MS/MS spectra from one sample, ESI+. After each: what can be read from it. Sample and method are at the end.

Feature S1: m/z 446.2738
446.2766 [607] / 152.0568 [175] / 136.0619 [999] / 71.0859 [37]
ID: Unknown. RT = 7.9 min

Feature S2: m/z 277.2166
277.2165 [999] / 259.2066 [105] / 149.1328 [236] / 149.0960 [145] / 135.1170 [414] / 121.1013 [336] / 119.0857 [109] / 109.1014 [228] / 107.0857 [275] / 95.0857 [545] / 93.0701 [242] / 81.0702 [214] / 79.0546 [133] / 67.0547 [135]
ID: Composition C18H29O2+; not identified further. Likely class: Fatty Acyls. Estimated probability 1.00. RT = 7.9 min.
Peak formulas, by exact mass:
  277.2165 = precursor
  259.2066 = C18H27O+ loss of H2O
  149.1328 = C11H17+
  149.0960 = C10H13O+
  135.1170 = C10H15+
  119.0857 = C9H11+
  109.1014 = C8H13+
  107.0857 = C8H11+
  95.0857 = C7H11+
  93.0701 = C7H9+
  81.0702 = C6H9+
  79.0546 = C6H7+
  67.0547 = C5H7+

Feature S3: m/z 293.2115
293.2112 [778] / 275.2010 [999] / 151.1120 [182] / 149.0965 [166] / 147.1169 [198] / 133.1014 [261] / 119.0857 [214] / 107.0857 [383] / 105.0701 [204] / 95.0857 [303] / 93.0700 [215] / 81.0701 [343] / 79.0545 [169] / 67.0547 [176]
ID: Composition C18H29O3+; not identified further. Likely class: Fatty Acyls. Estimated probability 1.00. RT = 7.9 min.
Peak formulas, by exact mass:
  293.2112 = precursor
  275.2010 = C18H27O2+ loss of H2O
  151.1120 = C10H15O+
  149.0965 = C10H13O+
  147.1169 = C11H15+
  133.1014 = C10H13+
  119.0857 = C9H11+
  107.0857 = C8H11+
  105.0701 = C8H9+
  95.0857 = C7H11+
  93.0700 = C7H9+
  81.0701 = C6H9+
  79.0545 = C6H7+
  67.0547 = C5H7+

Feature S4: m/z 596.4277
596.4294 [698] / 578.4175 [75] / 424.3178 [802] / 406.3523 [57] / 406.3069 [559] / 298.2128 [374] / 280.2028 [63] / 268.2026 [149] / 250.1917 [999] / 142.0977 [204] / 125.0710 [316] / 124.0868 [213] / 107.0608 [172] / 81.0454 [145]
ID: Tentative composition C32H58N3O7+. Estimated probability 0.61. RT = 7.9 min.
Peak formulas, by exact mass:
  596.4294 = precursor
  578.4175 = C32H56N3O6+ loss of H2O
  424.3178 = C23H42N3O4+
  406.3523 = C22H48NO5+
  406.3069 = C23H40N3O3+
  298.2128 = C15H28N3O3+
  280.2028 = C15H26N3O2+
  268.2026 = C14H26N3O2+
  250.1917 = C14H24N3O+
  142.0977 = C6H12N3O+
  125.0710 = C6H9N2O+
  124.0868 = C6H10N3+
  107.0608 = C6H7N2+
  81.0454 = C4H5N2+

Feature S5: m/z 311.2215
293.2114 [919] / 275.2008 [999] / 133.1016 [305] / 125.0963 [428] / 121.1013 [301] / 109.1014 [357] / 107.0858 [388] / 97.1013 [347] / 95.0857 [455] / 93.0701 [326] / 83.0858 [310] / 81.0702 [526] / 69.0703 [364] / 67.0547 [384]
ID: Composition C18H31O4+; not identified further. Likely class: Fatty Acyls. Estimated probability 1.00. RT = 7.9 min.
Peak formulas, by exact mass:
  293.2114 = C18H29O3+ loss of H2O
  275.2008 = C18H27O2+ loss of 2 H2O
  133.1016 = C10H13+
  125.0963 = C8H13O+
  109.1014 = C8H13+
  107.0858 = C8H11+
  97.1013 = C7H13+
  95.0857 = C7H11+
  93.0701 = C7H9+
  83.0858 = C6H11+
  81.0702 = C6H9+
  69.0703 = C5H9+
  67.0547 = C5H7+

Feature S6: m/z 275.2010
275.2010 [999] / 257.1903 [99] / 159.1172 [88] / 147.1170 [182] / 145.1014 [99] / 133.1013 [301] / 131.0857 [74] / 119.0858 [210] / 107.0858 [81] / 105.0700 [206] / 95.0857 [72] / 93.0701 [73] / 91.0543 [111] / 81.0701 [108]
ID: Composition C18H27O2+; not identified further. Likely class: Fatty Acyls. May be an in-source fragment. Estimated probability 1.00. RT = 7.8 min.
Peak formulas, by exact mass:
  275.2010 = precursor
  257.1903 = C18H25O+ loss of H2O
  159.1172 = C12H15+
  147.1170 = C11H15+
  145.1014 = C11H13+
  133.1013 = C10H13+
  131.0857 = C10H11+
  119.0858 = C9H11+
  107.0858 = C8H11+
  105.0700 = C8H9+
  95.0857 = C7H11+
  93.0701 = C7H9+
  91.0543 = C7H7+
  81.0701 = C6H9+

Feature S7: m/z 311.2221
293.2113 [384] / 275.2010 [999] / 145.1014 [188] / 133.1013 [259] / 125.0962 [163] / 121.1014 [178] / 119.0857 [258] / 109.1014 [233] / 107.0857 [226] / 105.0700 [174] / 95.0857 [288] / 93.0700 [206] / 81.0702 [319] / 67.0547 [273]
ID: Composition C18H31O4+; not identified further. Likely class: Fatty Acyls. Estimated probability 1.00. RT = 7.8 min.
Peak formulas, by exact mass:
  293.2113 = C18H29O3+ loss of H2O
  275.2010 = C18H27O2+ loss of 2 H2O
  145.1014 = C11H13+
  133.1013 = C10H13+
  125.0962 = C8H13O+
  119.0857 = C9H11+
  109.1014 = C8H13+
  107.0857 = C8H11+
  105.0700 = C8H9+
  95.0857 = C7H11+
  93.0700 = C7H9+
  81.0702 = C6H9+
  67.0547 = C5H7+

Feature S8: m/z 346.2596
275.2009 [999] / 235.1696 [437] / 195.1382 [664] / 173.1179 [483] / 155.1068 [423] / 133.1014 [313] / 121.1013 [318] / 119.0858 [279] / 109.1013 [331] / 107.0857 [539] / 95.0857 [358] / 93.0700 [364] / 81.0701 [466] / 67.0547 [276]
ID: C18H36NO5+; most likely C18H32O5 as [M+NH4]+. No structure assigned. Likely class: Fatty Acyls. Estimated probability 0.98. RT = 7.9 min.
Peak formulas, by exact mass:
  275.2009 = C18H27O2+ loss of H9NO3
  235.1696 = C15H23O2+
  173.1179 = C9H17O3+
  155.1068 = C9H15O2+
  133.1014 = C10H13+
  119.0858 = C9H11+
  109.1013 = C8H13+
  107.0857 = C8H11+
  95.0857 = C7H11+
  93.0700 = C7H9+
  81.0701 = C6H9+
  67.0547 = C5H7+

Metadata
Instrument: Q Exactive
Study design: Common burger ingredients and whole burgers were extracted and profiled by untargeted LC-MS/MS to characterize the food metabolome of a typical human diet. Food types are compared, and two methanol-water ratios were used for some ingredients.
Material: Tomato
Method: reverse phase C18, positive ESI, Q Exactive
Extract: methanol-water 1:1
Data set: Burger ingredients common human diet
Accession: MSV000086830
